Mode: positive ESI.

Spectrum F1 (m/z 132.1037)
76.0292 ... 7
86.0971 ... 89 C5H12N+ loss of CH2O2
87.0994 ... 9
91.0559 ... 10
97.9928 ... 6
132.1031 ... 100 C6H14NO2+ precursor
Best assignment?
Likely formula C6H13NO2 ([M+H]+, ion C6H14NO2+). RT 191 s.
Ranked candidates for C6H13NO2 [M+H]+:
- Leucine, CC(C)CC(N)C(=O)O 26%
- other 74%

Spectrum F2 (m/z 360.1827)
105.0352 ... 28 C7H5O+
162.9225 ... 6
163.0771 ... 100 C10H11O2+
164.0812 ... 16
165.0846 ... 10
191.0599 ... 7
219.0970 ... 9
219.2147 ... 6
339.2193 ... 8
358.1553 ... 6
Annotation?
The ion is C20H26NO5+. RT 222 s.

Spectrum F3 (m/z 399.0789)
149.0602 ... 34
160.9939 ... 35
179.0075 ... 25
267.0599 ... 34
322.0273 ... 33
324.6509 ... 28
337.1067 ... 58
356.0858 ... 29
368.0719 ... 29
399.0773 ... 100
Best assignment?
Formula C21H13F3N2OS ([M+H]+), rings plus double bonds: 15. No structure assigned. RT 314 s.

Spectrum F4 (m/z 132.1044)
85.0287 ... 4
86.0982 ... 65 C5H12N+ loss of CH2O2
87.1013 ... 7
96.9216 ... 2
109.9966 ... 2
113.9669 ... 12
118.0312 ... 2
132.1038 ... 100 C6H14NO2+ precursor
Identity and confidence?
Likely formula C6H13NO2 ([M+H]+, ion C6H14NO2+). RT 331 s.
Ranked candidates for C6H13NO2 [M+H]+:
- Leucine, CC(C)CC(N)C(=O)O 44%
- Isoleucine, CCC(C)C(N)C(=O)O 7%
- other 49%

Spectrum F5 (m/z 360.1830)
90.9783 ... 6
105.0365 ... 24
118.0852 ... 6
163.0250 ... 6
163.0760 ... 100 C10H11O2+
164.0829 ... 14
173.1259 ... 7
184.1665 ... 6
190.9035 ... 7
208.9133 ... 6
Annotation?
The ion is C20H26NO5+. RT 536 s.

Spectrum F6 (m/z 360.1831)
89.0642 ... 8
105.0350 ... 42 C7H5O+
106.0386 ... 12
163.0775 ... 100 C10H11O2+
163.1045 ... 15
164.0837 ... 21
190.0616 ... 8
190.8999 ... 7
227.1647 ... 8
267.2749 ... 7
What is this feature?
The ion is C20H26NO5+. RT 569 s.

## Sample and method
Organism: Homo sapiens
Instrument: maXis
Preparation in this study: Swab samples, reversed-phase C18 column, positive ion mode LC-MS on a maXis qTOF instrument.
Material: swab, eye
Method: C18 column, positive mode, maXis
Project: Surferbiome Morocco
